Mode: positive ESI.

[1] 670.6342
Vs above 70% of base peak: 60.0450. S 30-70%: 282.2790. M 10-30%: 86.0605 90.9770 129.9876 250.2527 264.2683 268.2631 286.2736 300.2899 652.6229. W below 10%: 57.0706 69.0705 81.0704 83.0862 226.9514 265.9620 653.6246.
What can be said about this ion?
Likely formula C41H83NO5 ([M+H]+, ion C41H84NO5+). Class: Sphingolipids. RT = 13.5 min.
Peaks:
- 57.0706 = C4H9+
- 60.0450 = C2H6NO+
- 69.0705 = C5H9+
- 81.0704 = C6H9+
- 83.0862 = C6H11+
- 86.0605 = C4H8NO+
- 250.2527 = C17H32N+
- 264.2683 = C18H34N+
- 282.2790 = C18H36NO+
- 300.2899 = C18H38NO2+

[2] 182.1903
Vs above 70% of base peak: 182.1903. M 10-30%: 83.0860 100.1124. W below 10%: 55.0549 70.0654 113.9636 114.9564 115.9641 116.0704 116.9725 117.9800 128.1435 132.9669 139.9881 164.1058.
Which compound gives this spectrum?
The ion is C12H24N+. Class: Organonitrogen compounds. RT = 13.5 min.
Peaks:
- 55.0549 = C4H7+
- 70.0654 = C4H8N+
- 83.0860 = C6H11+ (C6H13N lost)
- 100.1124 = C6H14N+ (C6H10 lost)
- 128.1435 = C8H18N+ (C4H6 lost)
- 182.1903 = C12H24N+ (precursor)

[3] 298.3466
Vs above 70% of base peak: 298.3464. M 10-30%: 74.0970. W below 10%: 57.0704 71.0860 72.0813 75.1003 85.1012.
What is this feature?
The ion is C20H44N+. Class: Organonitrogen compounds. RT = 13.5 min.
Peaks:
- 57.0704 = C4H9+
- 71.0860 = C5H11+
- 72.0813 = C4H10N+
- 74.0970 = C4H12N+
- 85.1012 = C6H13+
- 298.3464 = C20H44N+ (precursor)

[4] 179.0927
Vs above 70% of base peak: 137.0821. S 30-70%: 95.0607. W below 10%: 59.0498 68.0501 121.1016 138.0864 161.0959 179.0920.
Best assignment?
The ion is C8H11N4O+. RT = 14.5 min.
Peaks:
- 59.0498 = C3H7O+
- 68.0501 = C4H6N+
- 95.0607 = C5H7N2+ (C3H4N2O lost)
- 137.0821 = C6H9N4+ (C2H2O lost)
- 179.0920 = C8H11N4O+ (precursor)

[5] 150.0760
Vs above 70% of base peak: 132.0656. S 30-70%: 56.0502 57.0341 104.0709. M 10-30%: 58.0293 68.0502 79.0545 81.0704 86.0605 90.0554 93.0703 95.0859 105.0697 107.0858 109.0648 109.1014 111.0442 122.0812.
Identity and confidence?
Likely formula C5H11NO4 ([M+H]+, ion C5H12NO4+). RT = 14.5 min.
Peaks:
- 56.0502 = C3H6N+ (C2H6O4 lost)
- 57.0341 = C3H5O+ (C2H7NO3 lost)
- 58.0293 = C2H4NO+ (C3H8O3 lost)
- 68.0502 = C4H6N+ (CH6O4 lost)
- 86.0605 = C4H8NO+ (CH2O2 + H2O lost)
- 90.0554 = C3H8NO2+ (C2H4O2 lost)
- 104.0709 = C4H10NO2+ (CH2O2 lost)
- 122.0812 = C4H12NO3+ (CO lost)
- 132.0656 = C5H10NO3+ (H2O lost)

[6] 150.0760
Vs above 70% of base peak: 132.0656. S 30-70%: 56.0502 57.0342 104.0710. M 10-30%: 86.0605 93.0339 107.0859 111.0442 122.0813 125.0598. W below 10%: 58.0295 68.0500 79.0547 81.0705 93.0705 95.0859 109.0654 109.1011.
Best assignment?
Likely formula C5H11NO4 ([M+H]+, ion C5H12NO4+). RT = 14.4 min.
Peaks:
- 56.0502 = C3H6N+ (C2H6O4 lost)
- 57.0342 = C3H5O+ (C2H7NO3 lost)
- 58.0295 = C2H4NO+ (C3H8O3 lost)
- 68.0500 = C4H6N+ (CH6O4 lost)
- 86.0605 = C4H8NO+ (CH2O2 + H2O lost)
- 104.0710 = C4H10NO2+ (CH2O2 lost)
- 122.0813 = C4H12NO3+ (CO lost)
- 132.0656 = C5H10NO3+ (H2O lost)

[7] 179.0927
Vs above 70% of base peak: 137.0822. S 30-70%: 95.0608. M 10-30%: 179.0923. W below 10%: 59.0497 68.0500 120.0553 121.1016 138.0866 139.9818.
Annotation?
The ion is C8H11N4O+. RT = 14.6 min.
Peaks:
- 59.0497 = C3H7O+
- 68.0500 = C4H6N+
- 95.0608 = C5H7N2+ (C3H4N2O lost)
- 120.0553 = C6H6N3+ (C2H5NO lost)
- 137.0822 = C6H9N4+ (C2H2O lost)
- 179.0923 = C8H11N4O+ (precursor)

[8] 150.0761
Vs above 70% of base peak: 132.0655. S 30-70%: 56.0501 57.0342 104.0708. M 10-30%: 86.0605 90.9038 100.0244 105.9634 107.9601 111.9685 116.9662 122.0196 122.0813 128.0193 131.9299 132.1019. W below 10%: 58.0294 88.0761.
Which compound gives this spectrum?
Likely formula C5H11NO4 ([M+H]+, ion C5H12NO4+). RT = 14.1 min.
Peaks:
- 56.0501 = C3H6N+ (C2H6O4 lost)
- 57.0342 = C3H5O+ (C2H7NO3 lost)
- 58.0294 = C2H4NO+ (C3H8O3 lost)
- 86.0605 = C4H8NO+ (CH2O2 + H2O lost)
- 88.0761 = C4H10NO+ (CH2O3 lost)
- 104.0708 = C4H10NO2+ (CH2O2 lost)
- 122.0813 = C4H12NO3+ (CO lost)
- 132.0655 = C5H10NO3+ (H2O lost)

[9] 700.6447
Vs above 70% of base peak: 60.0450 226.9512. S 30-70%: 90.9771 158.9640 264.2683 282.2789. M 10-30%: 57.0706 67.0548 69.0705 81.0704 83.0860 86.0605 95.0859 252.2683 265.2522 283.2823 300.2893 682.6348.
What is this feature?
The ion is C42H86NO6+. Another ion of the same compound would help confirm this. RT = 13.5 min.
Peaks:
- 57.0706 = C4H9+
- 60.0450 = C2H6NO+
- 67.0548 = C5H7+
- 69.0705 = C5H9+
- 81.0704 = C6H9+
- 83.0860 = C6H11+
- 86.0605 = C4H8NO+
- 95.0859 = C7H11+
- 252.2683 = C17H34N+
- 264.2683 = C18H34N+
- 282.2789 = C18H36NO+
- 682.6348 = C42H84NO5+ (H2O lost)

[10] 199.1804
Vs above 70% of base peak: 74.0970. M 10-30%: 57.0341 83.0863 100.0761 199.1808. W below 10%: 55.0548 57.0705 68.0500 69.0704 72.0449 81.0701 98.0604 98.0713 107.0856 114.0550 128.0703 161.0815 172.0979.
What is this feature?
Likely formula C11H22N2O ([M+H]+, ion C11H23N2O+). Class: Organic carbonic acids and derivatives. RT = 14.4 min.
Candidates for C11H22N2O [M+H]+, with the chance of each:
- 3-cyclohexyl-1,1-diethylurea, CCN(CC)C(=O)NC1CCCCC1, p=0.28
- something else, p=0.72
Peaks:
- 55.0548 = C4H7+
- 57.0341 = C3H5O+
- 57.0705 = C4H9+
- 68.0500 = C4H6N+
- 69.0704 = C5H9+
- 72.0449 = C3H6NO+
- 74.0970 = C4H12N+
- 81.0701 = C6H9+
- 83.0863 = C6H11+
- 98.0604 = C5H8NO+
- 100.0761 = C5H10NO+ (C6H13N lost)
- 107.0856 = C8H11+ (C3H12N2O lost)
- 199.1808 = C11H23N2O+ (precursor)

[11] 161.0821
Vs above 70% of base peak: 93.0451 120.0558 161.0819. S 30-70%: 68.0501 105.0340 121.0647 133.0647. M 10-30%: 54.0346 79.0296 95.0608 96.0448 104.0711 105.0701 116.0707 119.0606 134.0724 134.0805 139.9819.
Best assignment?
The ion is C8H9N4+. RT = 14.7 min.
Peaks:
- 54.0346 = C3H4N+
- 68.0501 = C4H6N+ (C4H3N3 lost)
- 79.0296 = C4H3N2+ (C4H6N2 lost)
- 93.0451 = C5H5N2+ (C3H4N2 lost)
- 95.0608 = C5H7N2+ (C3H2N2 lost)
- 119.0606 = C7H7N2+ (CH2N2 lost)
- 120.0558 = C6H6N3+ (C2H3N lost)
- 121.0647 = C6H7N3+•
- 133.0647 = C7H7N3+•
- 134.0724 = C7H8N3+ (HCN lost)
- 161.0819 = C8H9N4+ (precursor)

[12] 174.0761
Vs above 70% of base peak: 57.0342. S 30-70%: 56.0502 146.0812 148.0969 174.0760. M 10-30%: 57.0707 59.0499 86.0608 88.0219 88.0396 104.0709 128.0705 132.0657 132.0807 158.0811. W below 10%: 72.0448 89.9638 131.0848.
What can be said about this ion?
The ion is C7H12NO4+. RT = 14.6 min.
Candidates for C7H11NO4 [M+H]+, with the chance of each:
- 2-(2-oxobutanoylamino)propanoic acid, CCC(=O)C(=O)NC(C)C(=O)O, p=0.19
- something else, p=0.81
Peaks:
- 56.0502 = C3H6N+
- 57.0342 = C3H5O+
- 57.0707 = C4H9+
- 59.0499 = C3H7O+
- 72.0448 = C3H6NO+
- 86.0608 = C4H8NO+ (C3H4O3 lost)
- 88.0396 = C3H6NO2+ (C4H6O2 lost)
- 104.0709 = C4H10NO2+ (C3H2O2 lost)
- 128.0705 = C6H10NO2+ (CH2O2 lost)
- 132.0657 = C5H10NO3+ (C2H2O lost)
- 146.0812 = C6H12NO3+ (CO lost)
- 174.0760 = C7H12NO4+ (precursor)

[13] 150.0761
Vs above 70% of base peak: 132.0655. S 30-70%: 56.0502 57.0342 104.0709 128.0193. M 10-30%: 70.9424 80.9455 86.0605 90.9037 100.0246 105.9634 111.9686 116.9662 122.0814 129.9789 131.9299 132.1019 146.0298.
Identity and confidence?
Likely formula C5H11NO4 ([M+H]+, ion C5H12NO4+). RT = 14.0 min.
Peaks:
- 56.0502 = C3H6N+ (C2H6O4 lost)
- 57.0342 = C3H5O+ (C2H7NO3 lost)
- 86.0605 = C4H8NO+ (CH2O2 + H2O lost)
- 104.0709 = C4H10NO2+ (CH2O2 lost)
- 122.0814 = C4H12NO3+ (CO lost)
- 132.0655 = C5H10NO3+ (H2O lost)

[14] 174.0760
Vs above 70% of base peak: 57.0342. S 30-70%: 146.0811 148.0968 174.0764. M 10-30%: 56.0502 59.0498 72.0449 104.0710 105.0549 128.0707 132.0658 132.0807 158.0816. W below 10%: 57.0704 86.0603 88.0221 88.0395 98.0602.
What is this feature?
The ion is C7H12NO4+. RT = 14.5 min.
Candidates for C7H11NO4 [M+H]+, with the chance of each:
- 2-(2-oxobutanoylamino)propanoic acid, CCC(=O)C(=O)NC(C)C(=O)O, p=0.19
- something else, p=0.81
Peaks:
- 56.0502 = C3H6N+
- 57.0342 = C3H5O+
- 57.0704 = C4H9+
- 59.0498 = C3H7O+
- 72.0449 = C3H6NO+
- 86.0603 = C4H8NO+ (C3H4O3 lost)
- 88.0395 = C3H6NO2+ (C4H6O2 lost)
- 98.0602 = C5H8NO+ (C2H4O3 lost)
- 104.0710 = C4H10NO2+ (C3H2O2 lost)
- 105.0549 = C4H9O3+ (C3H3NO lost)
- 128.0707 = C6H10NO2+ (CH2O2 lost)
- 132.0658 = C5H10NO3+ (C2H2O lost)
- 146.0811 = C6H12NO3+ (CO lost)
- 174.0764 = C7H12NO4+ (precursor)

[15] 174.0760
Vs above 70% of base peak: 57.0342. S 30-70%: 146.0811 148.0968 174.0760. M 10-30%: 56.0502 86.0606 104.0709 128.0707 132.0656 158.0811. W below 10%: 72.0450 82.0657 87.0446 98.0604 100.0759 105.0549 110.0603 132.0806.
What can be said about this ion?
The ion is C7H12NO4+. RT = 14.4 min.
Peaks:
- 56.0502 = C3H6N+
- 57.0342 = C3H5O+
- 72.0450 = C3H6NO+
- 82.0657 = C5H8N+ (C2H4O4 lost)
- 86.0606 = C4H8NO+ (C3H4O3 lost)
- 87.0446 = C4H7O2+ (C3H5NO2 lost)
- 98.0604 = C5H8NO+ (C2H4O3 lost)
- 100.0759 = C5H10NO+ (C2H2O3 lost)
- 104.0709 = C4H10NO2+ (C3H2O2 lost)
- 105.0549 = C4H9O3+ (C3H3NO lost)
- 110.0603 = C6H8NO+ (CH2O2 + H2O lost)
- 128.0707 = C6H10NO2+ (CH2O2 lost)
- 132.0656 = C5H10NO3+ (C2H2O lost)
- 146.0811 = C6H12NO3+ (CO lost)
- 174.0760 = C7H12NO4+ (precursor)

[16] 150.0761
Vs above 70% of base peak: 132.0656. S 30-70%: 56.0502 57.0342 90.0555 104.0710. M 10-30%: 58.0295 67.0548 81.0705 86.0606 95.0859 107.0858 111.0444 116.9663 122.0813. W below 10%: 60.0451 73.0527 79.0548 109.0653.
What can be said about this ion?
The ion is C5H12NO4+. RT = 14.7 min.
Peaks:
- 56.0502 = C3H6N+ (C2H6O4 lost)
- 57.0342 = C3H5O+ (C2H7NO3 lost)
- 58.0295 = C2H4NO+ (C3H8O3 lost)
- 60.0451 = C2H6NO+ (C3H6O3 lost)
- 86.0606 = C4H8NO+ (CH2O2 + H2O lost)
- 90.0555 = C3H8NO2+ (C2H4O2 lost)
- 104.0710 = C4H10NO2+ (CH2O2 lost)
- 122.0813 = C4H12NO3+ (CO lost)
- 132.0656 = C5H10NO3+ (H2O lost)

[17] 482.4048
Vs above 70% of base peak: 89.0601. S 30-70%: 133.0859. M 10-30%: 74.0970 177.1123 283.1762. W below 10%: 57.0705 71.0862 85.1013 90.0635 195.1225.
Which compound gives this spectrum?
The ion is C25H56NO7+. Class: Organooxygen compounds. RT = 13.5 min.
Peaks:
- 57.0705 = C4H9+
- 71.0862 = C5H11+
- 85.1013 = C6H13+
- 195.1225 = C8H19O5+
- 283.1762 = C12H27O7+

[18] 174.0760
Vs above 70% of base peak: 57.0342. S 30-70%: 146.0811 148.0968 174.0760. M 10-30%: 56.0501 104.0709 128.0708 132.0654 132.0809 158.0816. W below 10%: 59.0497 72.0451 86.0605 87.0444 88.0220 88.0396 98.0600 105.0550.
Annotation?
The ion is C7H12NO4+. RT = 14.5 min.
Candidates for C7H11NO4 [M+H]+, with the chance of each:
- 2-(2-oxobutanoylamino)propanoic acid, CCC(=O)C(=O)NC(C)C(=O)O, p=0.19
- something else, p=0.81
Peaks:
- 56.0501 = C3H6N+
- 57.0342 = C3H5O+
- 59.0497 = C3H7O+
- 72.0451 = C3H6NO+
- 86.0605 = C4H8NO+ (C3H4O3 lost)
- 87.0444 = C4H7O2+ (C3H5NO2 lost)
- 88.0396 = C3H6NO2+ (C4H6O2 lost)
- 98.0600 = C5H8NO+ (C2H4O3 lost)
- 104.0709 = C4H10NO2+ (C3H2O2 lost)
- 105.0550 = C4H9O3+ (C3H3NO lost)
- 128.0708 = C6H10NO2+ (CH2O2 lost)
- 132.0654 = C5H10NO3+ (C2H2O lost)
- 146.0811 = C6H12NO3+ (CO lost)
- 174.0760 = C7H12NO4+ (precursor)

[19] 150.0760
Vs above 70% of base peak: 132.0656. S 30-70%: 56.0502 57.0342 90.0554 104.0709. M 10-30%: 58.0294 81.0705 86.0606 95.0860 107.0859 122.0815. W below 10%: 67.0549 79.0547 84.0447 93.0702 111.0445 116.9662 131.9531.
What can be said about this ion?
Likely formula C5H11NO4 ([M+H]+, ion C5H12NO4+). RT = 14.6 min.
Peaks:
- 56.0502 = C3H6N+ (C2H6O4 lost)
- 57.0342 = C3H5O+ (C2H7NO3 lost)
- 58.0294 = C2H4NO+ (C3H8O3 lost)
- 84.0447 = C4H6NO+ (CH6O3 lost)
- 86.0606 = C4H8NO+ (CH2O2 + H2O lost)
- 90.0554 = C3H8NO2+ (C2H4O2 lost)
- 104.0709 = C4H10NO2+ (CH2O2 lost)
- 122.0815 = C4H12NO3+ (CO lost)
- 132.0656 = C5H10NO3+ (H2O lost)

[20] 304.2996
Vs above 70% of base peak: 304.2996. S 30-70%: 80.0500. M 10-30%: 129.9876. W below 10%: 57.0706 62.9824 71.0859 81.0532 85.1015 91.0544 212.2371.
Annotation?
Cetylpyridinium, CCCCCCCCCCCCCCCC[n+]1ccccc1 or a close isomer (C21H38N, [M]+). Class: Pyridines and derivatives. RT = 13.5 min.
Candidates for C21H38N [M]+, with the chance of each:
- Cetylpyridinium, CCCCCCCCCCCCCCCC[n+]1ccccc1, p=0.93
- something else, p=0.07
Peaks:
- 57.0706 = C4H9+
- 71.0859 = C5H11+
- 80.0500 = C5H6N+
- 85.1015 = C6H13+
- 91.0544 = C7H7+
- 212.2371 = C14H30N+ (C7H8 lost)
- 304.2996 = C21H38N+ (precursor)

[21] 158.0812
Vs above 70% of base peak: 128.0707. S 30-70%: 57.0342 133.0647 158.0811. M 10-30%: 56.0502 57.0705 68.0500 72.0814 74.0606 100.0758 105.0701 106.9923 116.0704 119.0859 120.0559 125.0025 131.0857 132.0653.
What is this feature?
The ion is C7H12NO3+. RT = 14.5 min.
Peaks:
- 56.0502 = C3H6N+
- 57.0342 = C3H5O+
- 57.0705 = C4H9+
- 68.0500 = C4H6N+ (C3H6O3 lost)
- 72.0814 = C4H10N+ (C3H2O3 lost)
- 74.0606 = C3H8NO+ (C4H4O2 lost)
- 100.0758 = C5H10NO+ (C2H2O2 lost)
- 116.0704 = C5H10NO2+ (C2H2O lost)
- 128.0707 = C6H10NO2+ (CH2O lost)
- 132.0653 = C5H10NO3+ (C2H2 lost)
- 158.0811 = C7H12NO3+ (precursor)

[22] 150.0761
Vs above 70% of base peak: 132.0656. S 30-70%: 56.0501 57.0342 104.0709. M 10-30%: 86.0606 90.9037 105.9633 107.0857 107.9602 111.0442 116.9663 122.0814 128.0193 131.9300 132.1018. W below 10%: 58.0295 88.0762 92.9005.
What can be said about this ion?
Likely formula C5H11NO4 ([M+H]+, ion C5H12NO4+). RT = 14.2 min.
Peaks:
- 56.0501 = C3H6N+ (C2H6O4 lost)
- 57.0342 = C3H5O+ (C2H7NO3 lost)
- 58.0295 = C2H4NO+ (C3H8O3 lost)
- 86.0606 = C4H8NO+ (CH2O2 + H2O lost)
- 88.0762 = C4H10NO+ (CH2O3 lost)
- 104.0709 = C4H10NO2+ (CH2O2 lost)
- 122.0814 = C4H12NO3+ (CO lost)
- 132.0656 = C5H10NO3+ (H2O lost)

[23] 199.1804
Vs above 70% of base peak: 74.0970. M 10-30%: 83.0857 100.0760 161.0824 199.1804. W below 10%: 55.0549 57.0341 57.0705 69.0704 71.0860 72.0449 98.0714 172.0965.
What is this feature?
Likely formula C11H22N2O ([M+H]+, ion C11H23N2O+). Class: Organic carbonic acids and derivatives. RT = 14.5 min.
Candidates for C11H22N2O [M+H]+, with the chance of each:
- 3-cyclohexyl-1,1-diethylurea, CCN(CC)C(=O)NC1CCCCC1, p=0.20
- something else, p=0.80
Peaks:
- 55.0549 = C4H7+
- 57.0341 = C3H5O+
- 57.0705 = C4H9+
- 69.0704 = C5H9+
- 71.0860 = C5H11+
- 72.0449 = C3H6NO+
- 74.0970 = C4H12N+
- 83.0857 = C6H11+
- 100.0760 = C5H10NO+ (C6H13N lost)
- 199.1804 = C11H23N2O+ (precursor)

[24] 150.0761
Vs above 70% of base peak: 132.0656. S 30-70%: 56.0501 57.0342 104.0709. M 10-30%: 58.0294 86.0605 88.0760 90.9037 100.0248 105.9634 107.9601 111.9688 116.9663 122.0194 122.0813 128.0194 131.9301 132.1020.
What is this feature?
Likely formula C5H11NO4 ([M+H]+, ion C5H12NO4+). RT = 14.3 min.
Peaks:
- 56.0501 = C3H6N+ (C2H6O4 lost)
- 57.0342 = C3H5O+ (C2H7NO3 lost)
- 58.0294 = C2H4NO+ (C3H8O3 lost)
- 86.0605 = C4H8NO+ (CH2O2 + H2O lost)
- 88.0760 = C4H10NO+ (CH2O3 lost)
- 104.0709 = C4H10NO2+ (CH2O2 lost)
- 122.0813 = C4H12NO3+ (CO lost)
- 132.0656 = C5H10NO3+ (H2O lost)

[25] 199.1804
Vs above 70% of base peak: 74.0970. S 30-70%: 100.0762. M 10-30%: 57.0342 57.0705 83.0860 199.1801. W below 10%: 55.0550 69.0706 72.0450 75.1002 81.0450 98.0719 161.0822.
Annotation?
Likely formula C11H22N2O ([M+H]+, ion C11H23N2O+). Class: Organic carbonic acids and derivatives. RT = 14.6 min.
Candidates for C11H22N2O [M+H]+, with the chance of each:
- 3-cyclohexyl-1,1-diethylurea, CCN(CC)C(=O)NC1CCCCC1, p=0.20
- something else, p=0.80
Peaks:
- 55.0550 = C4H7+
- 57.0342 = C3H5O+
- 57.0705 = C4H9+
- 69.0706 = C5H9+
- 72.0450 = C3H6NO+
- 74.0970 = C4H12N+
- 81.0450 = C4H5N2+
- 83.0860 = C6H11+
- 100.0762 = C5H10NO+ (C6H13N lost)
- 199.1801 = C11H23N2O+ (precursor)

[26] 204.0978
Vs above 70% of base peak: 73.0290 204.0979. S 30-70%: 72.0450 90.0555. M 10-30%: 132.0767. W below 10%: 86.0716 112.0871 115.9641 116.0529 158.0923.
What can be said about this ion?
Tentative composition C7H14N3O4+. RT = 13.5 min.
Peaks:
- 72.0450 = C3H6NO+
- 73.0290 = C3H5O2+
- 86.0716 = C3H8N3+
- 90.0555 = C3H8NO2+
- 112.0871 = C5H10N3+ (C2H4O4 lost)
- 132.0767 = C4H10N3O2+ (C3H4O2 lost)
- 158.0923 = C6H12N3O2+ (CH2O2 lost)
- 204.0979 = C7H14N3O4+ (precursor)

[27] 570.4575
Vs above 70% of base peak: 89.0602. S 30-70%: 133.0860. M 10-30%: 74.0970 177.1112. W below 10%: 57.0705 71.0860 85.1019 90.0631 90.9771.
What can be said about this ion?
Likely formula C29H60O9 ([M+NH4]+, ion C29H64NO9+). Class: Organooxygen compounds. RT = 13.5 min.
Candidates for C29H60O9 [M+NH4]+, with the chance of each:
- CCCCCCCCCCCC(C)OCCOCCOCCOCCOCCOCCOCCOCCO, p=0.26
- CCCCCCCCCCCCCOCCOCCOCCOCCOCCOCCOCCOCCO, p=0.14
- CCCCCCCCCCC(CC)OCCOCCOCCOCCOCCOCCOCCOCCO (in silico), p=0.04
- CCCCCCC(CCCCCC)OCCOCCOCCOCCOCCOCCOCCOCCO (in silico), p=0.03
- something else, p=0.53
Peaks:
- 57.0705 = C4H9+
- 71.0860 = C5H11+
- 85.1019 = C6H13+
- 89.0602 = C4H9O2+
- 133.0860 = C6H13O3+

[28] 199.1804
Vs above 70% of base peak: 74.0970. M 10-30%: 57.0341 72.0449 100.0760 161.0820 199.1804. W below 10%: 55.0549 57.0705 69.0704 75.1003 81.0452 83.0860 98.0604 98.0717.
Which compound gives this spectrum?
Likely formula C11H22N2O ([M+H]+, ion C11H23N2O+). Class: Organic carbonic acids and derivatives. RT = 14.7 min.
Candidates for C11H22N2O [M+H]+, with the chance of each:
- 3-cyclohexyl-1,1-diethylurea, CCN(CC)C(=O)NC1CCCCC1, p=0.29
- something else, p=0.71
Peaks:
- 55.0549 = C4H7+
- 57.0341 = C3H5O+
- 57.0705 = C4H9+
- 69.0704 = C5H9+
- 72.0449 = C3H6NO+
- 74.0970 = C4H12N+
- 81.0452 = C4H5N2+
- 83.0860 = C6H11+
- 98.0604 = C5H8NO+
- 100.0760 = C5H10NO+ (C6H13N lost)
- 199.1804 = C11H23N2O+ (precursor)

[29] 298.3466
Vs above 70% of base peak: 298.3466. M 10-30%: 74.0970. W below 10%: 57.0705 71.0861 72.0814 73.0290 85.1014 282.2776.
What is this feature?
The ion is C20H44N+. Class: Organonitrogen compounds. RT = 13.6 min.
Peaks:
- 57.0705 = C4H9+
- 71.0861 = C5H11+
- 72.0814 = C4H10N+
- 74.0970 = C4H12N+
- 85.1014 = C6H13+
- 298.3466 = C20H44N+ (precursor)

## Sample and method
Acquired on: Q Exactive HF
Run type: blank
Data set: Tuebingen Forest Soil Meta-Metabolome
Keywords: Soil, Meta-Metabolome
